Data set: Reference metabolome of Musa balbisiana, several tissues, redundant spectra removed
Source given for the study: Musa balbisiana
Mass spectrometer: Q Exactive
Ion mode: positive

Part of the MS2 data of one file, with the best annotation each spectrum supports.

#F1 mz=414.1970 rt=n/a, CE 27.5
127.0392[100] C6H7O3+; 103.0394[87] C4H7O3+; 163.0602[83] C6H11O5+; 85.0291[66] C4H5O2+; 145.0497[60] C6H9O4+; 180.0656[33] C9H10NO3+; 99.0445[33] C5H7O2+; 307.1027[21]; 97.0290[20] C5H5O2+; 109.0288[15] C6H5O2+; 81.0341[14] C5H5O+; 69.0343[11] C4H5O+; 271.0814[9]; 289.0922[8]; 137.0597[7] C8H9O2+; 205.0705[6] C8H13O6+; 187.0598[5] C8H11O5+; 73.0292[4] C3H5O2+; 71.0498[4]; 53.0394[3]; 163.0385[3]; 70.0659[3]
Result: Ion formula C16H32NO11+; adduct and structure open.

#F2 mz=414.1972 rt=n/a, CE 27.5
127.0392[100] C6H7O3+; 103.0394[92] C4H7O3+; 85.0290[72] C4H5O2+; 163.0602[71] C6H11O5+; 145.0495[58] C6H9O4+; 99.0445[33] C5H7O2+; 307.1026[22]; 97.0290[21] C5H5O2+; 109.0287[16] C6H5O2+; 81.0342[16] C5H5O+; 69.0343[13] C4H5O+; 271.0816[8]; 70.0658[8]; 289.0910[7]; 98.9757[7]; 147.0439[7] C9H7O2+; 149.1172[6] C7H17O3+; 73.0655[6] C4H9O+; 187.0603[6] C8H11O5+; 107.0494[5] C7H7O+; 120.0810[5]; 205.0712[5] C8H13O6+
Result: Ion C16H32NO11+, likely [M+NH4]+ of C16H28O11; structure open.

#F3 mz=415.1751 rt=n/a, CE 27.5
137.0598[100] C8H9O2+; 177.0547[17] C10H9O3+; 355.1540[12] C21H23O5+ (loss of C2H4O2); 131.0493[12] C9H7O+; 145.0284[11] C9H5O2+; 163.0755[10] C10H11O2+; 117.0338[5] C8H5O+; 122.0365[5]; 103.0547[4] C8H7+; 205.0861[3]; 231.1015[2]; 149.0598[2]
Result: Ion formula C23H27O7+; adduct and structure open. Likely class: Diarylheptanoids.

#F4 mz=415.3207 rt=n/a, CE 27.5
271.2055[100] C19H27O+ (loss of C8H16O2); 253.1952[47] C19H25+ (loss of C8H18O3); 415.3208[38] precursor; 157.1013[32] C12H13+; 69.0707[30]; 121.1015[18] C9H13+; 159.1168[16] C12H15+; 147.1169[16] C11H15+; 133.1012[14] C10H13+; 107.0860[13] C8H11+; 81.0705[12] C6H9+; 145.1013[12] C11H13+; 93.0704[11] C7H9+; 109.1015[11] C8H13+; 67.0550[10]; 105.0704[10] C8H9+; 119.0857[9] C9H11+; 95.0860[9] C7H11+; 131.0857[8] C10H11+; 79.0549[7] C6H7+; 175.1118[7] C12H15O+; 125.0962[7]
Result: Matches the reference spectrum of diosgenin. Formula C27H42O3, ion [M+H]+, structure CC1CCC2(OC1)OC1CC3C4CC=C5CC(O)CCC5(C)C4CCC3(C)C1C2C. Class: Lipids and lipid-like molecules > Prenol lipids.

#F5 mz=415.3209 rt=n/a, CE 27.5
271.2057[100] C19H27O+ (loss of C8H16O2); 253.1952[52] C19H25+ (loss of C8H18O3); 119.0858[42] C9H11+; 415.3205[37] precursor; 157.1015[34] C12H13+; 69.0707[32]; 147.1168[18] C11H15+; 121.1014[17] C9H13+; 159.1166[16] C12H15+; 133.1012[15] C10H13+; 145.1011[12] C11H13+; 107.0860[11] C8H11+; 93.0706[11] C7H9+; 109.1015[10] C8H13+; 95.0860[10] C7H11+; 81.0704[10] C6H9+; 171.1175[9] C13H15+; 175.1125[8] C12H15O+; 67.0550[8]; 105.0704[8] C8H9+; 131.0858[7] C10H11+; 197.1330[7] C15H17+
Result: [M+H]+, C27H42O3, CC1CCC2(OC1)OC1CC3C4CC=C5CC(O)CCC5(C)C4CCC3(C)C1C2C, diosgenin [level 2]. Compound class: Lipids and lipid-like molecules > Prenol lipids.

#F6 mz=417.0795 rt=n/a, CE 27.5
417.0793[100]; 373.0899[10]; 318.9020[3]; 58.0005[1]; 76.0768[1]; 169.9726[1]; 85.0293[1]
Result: Unknown.

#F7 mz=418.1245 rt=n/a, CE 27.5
418.1245[100] precursor; 400.1140[41] C19H18N3O7+ (loss of H2O); 225.0659[39] C13H9N2O2+ (loss of C6H11NO6); 358.1034[33] C17H16N3O6+ (loss of C2H4O2); 313.0820[30] C16H13N2O5+ (loss of C3H7NO3); 271.0713[27] C14H11N2O4+ (loss of C5H9NO4); 295.0715[27] C16H11N2O4+ (loss of C3H9NO4); 285.0870[26] C15H13N2O4+ (loss of C4H7NO4); 169.0762[25] C11H9N2+; 239.0815[21] C14H11N2O2+ (loss of C5H9NO6); 197.0711[21] C12H9N2O+; 195.0553[20] C12H7N2O+; 213.0658[17] C12H9N2O2+; 229.0609[16] C12H9N2O3+ (loss of C7H11NO5); 155.0604[16] C10H7N2+; 221.0710[15] C14H9N2O+ (loss of C5H11NO7); 183.0555[14] C11H7N2O+; 267.0767[14] C15H11N2O3+ (loss of C4H9NO5); 196.0631[12] C12H8N2O+•; 277.0608[10] C16H9N2O3+ (loss of C3H11NO5); 179.0602[10] C12H7N2+; 331.0924[10] C16H15N2O6+ (loss of C3H5NO2)
Result: Ion C19H20N3O8+, likely [M+H]+ of C19H19N3O8; structure open. Likely class: Harmala alkaloids.

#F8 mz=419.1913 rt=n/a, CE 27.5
153.1275[100] C10H17O+; 83.0498[85] C5H7O+; 55.0551[26] C4H7+; 171.1380[25] C10H19O2+; 137.0601[3]; 181.0493[3]; 69.0345[3]; 109.0290[2]; 107.0858[2]; 93.0707[2]; 85.0288[2]; 97.0655[2]
Result: Ion formula probably C19H31O10+.
Chance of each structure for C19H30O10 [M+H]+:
  COC1C(C2OCC2(C)OC=O)OC(C)C2(OCC2(C)OC=O)C1OCC(C)O 0.11
  CC(C)C1=C(OC2OC(COC(=O)CC(=O)O)C(O)C(O)C2O)CC(C)(O)CC1 0.04
  none of these 0.85

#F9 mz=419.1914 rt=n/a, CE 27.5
99.0809[100] C6H11O+; 81.0706[93] C6H9+; 85.0291[34] C4H5O2+; 155.1430[30] C10H19O+; 153.1273[26] C10H17O+; 57.0708[24] C4H9+; 97.0289[23] C5H5O2+; 127.0391[23] C6H7O3+; 81.0343[16] C5H5O+; 109.0288[14] C6H5O2+; 87.0083[14] C3H3O3+; 83.0499[14] C5H7O+; 69.0343[14] C4H5O+; 145.0497[14] C6H9O4+; 55.0551[13] C4H7+; 95.0497[13] C6H7O+; 105.0187[10] C3H5O4+; 159.0289[10] C6H7O5+; 57.0344[9] C3H5O+; 79.0549[7] C6H7+; 95.0860[7] C7H11+; 99.0446[7] C5H7O2+
Result: Ion C19H31O10+, likely [M+H]+ of C19H30O10; structure open.

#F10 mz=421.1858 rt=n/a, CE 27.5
133.1012[100] C10H13+; 137.0961[55] C9H13O+; 191.1430[49] C13H19O+; 107.0859[19] C8H11+; 127.0391[11] C6H7O3+; 121.1013[10] C9H13+; 149.1325[8] C11H17+; 105.0703[7] C8H9+; 135.0805[7] C9H11O+; 69.0343[7] C4H5O+; 173.1326[6] C13H17+; 91.0547[6] C7H7+; 109.1015[6] C8H13+; 81.0705[6] C6H9+; 79.0549[5] C6H7+; 122.0729[5]; 107.0495[4] C7H7O+; 109.0288[4] C6H5O2+; 213.0394[4]; 93.0705[3]; 81.0341[3]; 119.0857[3]
Result: Ion formula C22H29O8+; adduct and structure open.

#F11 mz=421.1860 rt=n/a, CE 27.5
173.1326[100] C13H17+; 131.0857[100] C10H11+; 145.1013[42] C11H13+; 171.1169[41] C13H15+; 85.0291[36] C4H5O2+; 97.0290[33] C5H5O2+; 69.0343[32] C4H5O+; 105.0704[30] C8H9+; 81.0706[24] C6H9+; 119.0859[24] C9H11+; 157.1013[23] C12H13+; 175.1482[21] C13H19+; 159.1171[19] C12H15+; 81.0342[19] C5H5O+; 127.0392[18] C6H7O3+; 201.1273[18] C14H17O+; 91.0548[17] C7H7+; 99.0811[16] C6H11O+; 156.0933[15] C12H12+•; 185.1326[15] C14H17+; 87.0084[15] C3H3O3+; 115.0395[15] C5H7O3+
Result: Ion C22H29O8+, likely [M+H]+ of C22H28O8; structure open.

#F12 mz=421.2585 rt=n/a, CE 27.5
421.2606[100] precursor; 329.2112[76] C21H29O3+ (loss of C3H8O3); 403.2479[65] C24H35O5+ (loss of H2O); 95.0497[55] C6H7O+; 67.0551[53] C5H7+; 79.0549[41] C6H7+; 91.0548[40] C7H7+; 81.0706[33] C6H9+; 109.1016[28] C8H13+; 93.0705[26] C7H9+; 95.0861[25] C7H11+; 107.0496[23] C7H7O+; 55.0552[21] C4H7+; 119.0859[21] C9H11+; 131.0857[20] C10H11+; 259.0967[20]; 121.0651[19] C8H9O+; 81.0342[18] C5H5O+; 105.0704[18] C8H9+; 107.0859[16] C8H11+; 97.0655[15] C6H9O+; 347.2220[15] C21H31O4+ (loss of C3H6O2)
Result: Ion formula C24H37O6+; adduct and structure open.

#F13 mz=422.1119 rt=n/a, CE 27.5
171.0111[100] C7H7O3S+; 260.0582[19]; 143.0163[18] C6H7O2S+; 85.0291[8] C4H5O2+; 97.0288[3]; 69.0344[3]; 115.0218[2]
Result: Ion formula C16H24NO10S+; adduct and structure open.

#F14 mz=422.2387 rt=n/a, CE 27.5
225.1486[100] C13H21O3+ (loss of C6H15NO6); 207.1382[58] C13H19O2+; 95.0496[51] C6H7O+; 85.0291[39] C4H5O2+; 123.0807[37] C8H11O+; 121.1014[36] C9H13+; 109.1015[34] C8H13+; 99.0445[33] C5H7O2+; 137.0963[33] C9H13O+; 119.0859[30] C9H11+; 81.0706[27] C6H9+; 153.0914[25] C9H13O2+; 161.1328[23] C12H17+; 107.0859[23] C8H11+; 189.1273[22] C13H17O+; 116.0169[22]; 147.1169[21] C11H15+; 105.0703[21] C8H9+; 149.0963[21] C10H13O+; 127.0392[20] C6H7O3+; 97.0291[19] C5H5O2+; 95.0859[19] C7H11+
Result: Ion C19H36NO9+, likely [M+NH4]+ of C19H32O9; structure open.

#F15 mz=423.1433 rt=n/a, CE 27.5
172.0427[100] C7H10NO2S+; 423.1432[77] precursor; 101.0424[42] C5H9S+; 69.0707[14] C5H9+; 261.0907[12] C10H17N2O4S+ (loss of C6H10O5); 85.0291[11] C4H5O2+; 214.0531[10]; 377.1379[8] C15H25N2O7S+ (loss of CH2O2); 140.0706[8] C7H10NO2+; 244.0639[8] C10H14NO4S+ (loss of C6H13NO5); 215.0852[6] C9H15N2O2S+; 67.0550[5] C5H7+; 58.9958[5] C2H3S+; 69.0343[5] C4H5O+; 97.0289[5] C5H5O2+; 127.0216[5] C6H7OS+; 198.0588[5] C9H12NO2S+; 84.0813[3]; 127.0578[3]; 182.0818[3]; 197.0746[3]; 112.0759[2]
Result: Ion C16H27N2O9S+, likely [M+H]+ of C16H26N2O9S; structure open.

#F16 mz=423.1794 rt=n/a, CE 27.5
293.1165[100] C11H21N2O5S+ (loss of C6H10O3); 149.0744[48] C5H13N2OS+; 405.1691[31] C17H29N2O7S+ (loss of H2O); 102.0377[20] C4H8NS+; 126.0552[16] C6H8NO2+; 103.0394[16] C4H7O3+; 78.0379[14] C2H8NS+; 132.0479[13] C5H10NOS+; 180.0655[12] C9H10NO3+; 72.0452[11] C3H6NO+; 85.0290[9] C4H5O2+; 131.0638[9] C5H11N2S+; 127.0392[7] C6H7O3+; 99.0446[6] C5H7O2+; 61.0115[6] C2H5S+; 88.0222[5] C3H6NS+; 259.0832[5]; 109.0288[5] C6H5O2+; 142.0862[4] C7H12NO2+; 120.0480[4]; 261.1279[4]; 394.1474[4]
Result: Ion C17H31N2O8S+, likely [M+H]+ of C17H30N2O8S; structure open.
Chance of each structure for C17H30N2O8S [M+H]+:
  CC(C)(CO)C(O)C(=O)NCCC(=O)NCCSC(=O)CC(O)CCC(=O)O 0.11
  CC(O)(CC(=O)O)CC(=O)SCCNC(=O)CCNC(=O)C(O)C(C)(C)CO (in silico) 0.05
  none of these 0.84

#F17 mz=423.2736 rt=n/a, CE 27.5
81.0706[100] C6H9+; 67.0551[94] C5H7+; 93.0705[65] C7H9+; 95.0861[50] C7H11+; 109.1015[47] C8H13+; 79.0550[46] C6H7+; 423.2729[45] precursor; 91.0548[41] C7H7+; 107.0860[41] C8H11+; 81.0342[38] C5H5O+; 105.0703[35] C8H9+; 119.0860[30] C9H11+; 55.0551[29] C4H7+; 121.1014[28] C9H13+; 131.0857[25] C10H11+; 133.1013[25] C10H13+; 261.2217[24] C18H29O+ (loss of C6H10O5); 69.0344[24] C4H5O+; 135.1169[22] C10H15+; 69.0708[21] C5H9+; 145.1012[21] C11H13+; 405.2660[20] C24H37O5+ (loss of H2O)
Result: Ion formula C24H39O6+; adduct and structure open.

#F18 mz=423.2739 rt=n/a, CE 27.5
81.0706[100] C6H9+; 67.0551[85] C5H7+; 95.0860[73] C7H11+; 93.0704[72] C7H9+; 79.0550[69] C6H7+; 121.1015[47] C9H13+; 107.0860[45] C8H11+; 91.0548[43] C7H7+; 109.1015[43] C8H13+; 405.2631[42] C24H37O5+ (loss of H2O); 105.0705[41] C8H9+; 69.0344[39] C4H5O+; 119.0858[38] C9H11+; 81.0342[38] C5H5O+; 133.1013[36] C10H13+; 117.0701[31] C9H9+; 131.0858[31] C10H11+; 145.1012[30] C11H13+; 85.0291[26] C4H5O2+; 387.2519[25]; 55.0552[25] C4H7+; 261.2206[25]
Result: Ion formula C24H39O6+; adduct and structure open.

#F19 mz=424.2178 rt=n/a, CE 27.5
127.0391[100] C6H7O3+; 103.0394[90] C4H7O3+; 177.0547[73] C10H9O3+; 85.0291[68] C4H5O2+; 163.0601[57] C6H11O5+; 145.0495[50] C6H9O4+; 145.0285[40] C9H5O2+; 99.0445[39] C5H7O2+; 97.0289[26] C5H5O2+; 109.0287[25] C6H5O2+; 81.0341[19] C5H5O+; 117.0338[16] C8H5O+; 69.0343[14] C4H5O+; 307.1030[10] C12H19O9+ (loss of C6H15NO); 271.0818[7]; 149.0600[6] C9H9O2+; 89.0389[6] C7H5+; 71.0500[6] C4H7O+; 187.0600[5] C8H11O5+; 53.0395[5] C4H5+; 73.0289[5] C3H5O2+; 205.0707[5] C8H13O6+
Result: Ion C18H34NO10+, likely [M+NH4]+ of C18H30O10; structure open. Likely class: Saccharolipids.
Chance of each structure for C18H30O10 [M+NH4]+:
  CCC=CCCOC1OC(COC(=O)CC(C)(O)CC(=O)O)C(O)C(O)C1O (in silico) 0.16
  none of these 0.84

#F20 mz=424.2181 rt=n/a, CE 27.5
127.0391[100] C6H7O3+; 103.0394[88] C4H7O3+; 85.0290[71] C4H5O2+; 163.0603[64] C6H11O5+; 145.0495[53] C6H9O4+; 177.0546[36] C10H9O3+; 99.0445[34] C5H7O2+; 145.0288[23] C9H5O2+; 109.0287[19] C6H5O2+; 97.0290[18] C5H5O2+; 69.0343[17] C4H5O+; 81.0342[16] C5H5O+; 117.0336[12] C8H5O+; 307.1031[12] C12H19O9+ (loss of C6H15NO); 97.0652[7] C6H9O+; 287.0545[7]; 71.0499[7] C4H7O+; 137.0599[7] C8H9O2+; 271.0813[6]; 289.0915[6]; 61.0292[6] C2H5O2+; 187.0602[6] C8H11O5+
Result: Ion C18H34NO10+, likely [M+NH4]+ of C18H30O10; structure open. Likely class: Saccharolipids.
Chance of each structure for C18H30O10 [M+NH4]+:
  CCC=CCCOC1OC(COC(=O)CC(C)(O)CC(=O)O)C(O)C(O)C1O (in silico) 0.16
  none of these 0.84

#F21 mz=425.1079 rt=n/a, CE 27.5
177.0546[100] C10H9O3+; 145.0284[51] C9H5O2+; 117.0337[24] C8H5O+; 109.0287[9] C6H5O2+; 425.1073[9] precursor; 81.0342[8] C5H5O+; 149.0598[8] C9H9O2+; 89.0392[7] C7H5+; 127.0391[7] C6H7O3+; 163.0389[7] C9H7O3+; 69.0343[5] C4H5O+; 97.0290[5] C5H5O2+; 85.0290[4]; 135.0442[3]; 195.0652[3]; 186.0549[3]; 91.0549[2]; 321.0964[2]; 99.0447[2]; 79.0549[2]
Result: Ion formula C19H21O11+; adduct and structure open. Likely class: Cinnamic acids and derivatives.

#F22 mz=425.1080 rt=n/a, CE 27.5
177.0547[100] C10H9O3+; 145.0285[50] C9H5O2+; 117.0338[21] C8H5O+; 127.0392[9] C6H7O3+; 109.0288[9] C6H5O2+; 425.1085[8] precursor; 149.0598[7] C9H9O2+; 89.0392[7] C7H5+; 81.0342[7] C5H5O+; 85.0291[6] C4H5O2+; 97.0290[5] C5H5O2+; 69.0343[5] C4H5O+; 321.0972[3]; 99.0446[3]; 195.0656[3]; 186.0549[2]; 103.0394[2]
Result: Ion formula C19H21O11+; adduct and structure open. Likely class: Cinnamic acids and derivatives.

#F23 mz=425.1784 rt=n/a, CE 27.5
425.1784[100] precursor; 245.1150[21] C13H18NaO3+ (loss of C6H12O6); 203.0528[14] C6H12NaO6+; 323.1337[4] C13H23O9+ (loss of C6H7Na); 127.0394[3] C6H7O3+; 161.1330[3] C12H17+; 85.0291[3] C4H5O2+; 119.0860[3] C9H11+; 119.0195[2]; 161.0300[2]; 69.0343[2] C4H5O+; 105.0704[2] C8H9+; 70.0658[2]; 286.1410[2]; 97.0289[2] C5H5O2+; 133.1013[2] C10H13+; 159.1173[2] C12H15+; 263.1260[2] C13H20NaO4+ (loss of C6H10O5); 177.0549[1] C10H9O3+; 147.0442[1] C9H7O2+; 81.0705[1] C6H9+; 103.0394[1] C4H7O3+
Result: Ion C19H30NaO9+, likely [M+Na]+ of C19H30O9; structure open.

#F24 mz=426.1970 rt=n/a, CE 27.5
127.0392[100] C6H7O3+; 103.0394[81] C4H7O3+; 163.0601[72] C6H11O5+; 85.0291[65] C4H5O2+; 145.0496[62] C6H9O4+; 99.0446[37] C5H7O2+; 97.0289[35] C5H5O2+; 163.0396[22] C9H7O3+; 109.0288[19] C6H5O2+; 307.1031[16] C12H19O9+ (loss of C5H13NO2); 69.0343[15] C4H5O+; 81.0342[14] C5H5O+; 85.0654[14] C5H9O+; 271.0818[12]; 397.1836[10]; 289.0917[7]; 73.0292[6] C3H5O2+; 135.0445[6] C8H7O2+; 53.0394[6] C4H5+; 179.0339[6] C9H7O4+; 150.0770[5] C5H12NO4+; 116.9860[5]
Result: Ion C17H32NO11+, likely [M+NH4]+ of C17H28O11; structure open.

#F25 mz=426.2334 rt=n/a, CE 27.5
229.1435[100] C12H21O4+ (loss of C6H15NO6); 109.1015[47] C8H13+; 67.0550[35] C5H7+; 173.1174[26] C9H17O3+; 85.0291[5] C4H5O2+; 81.0706[5] C6H9+; 155.1066[5] C9H15O2+; 57.0343[4]; 119.0858[4]; 83.0862[4]; 127.0390[4]; 91.0549[3]; 61.0293[3]; 95.0862[3]; 59.0501[3]; 97.0288[3]; 55.0551[2]; 230.1466[2]; 103.0394[2]; 69.0342[2]; 137.0963[2]
Result: Ion C18H36NO10+, likely [M+NH4]+ of C18H32O10; structure open.
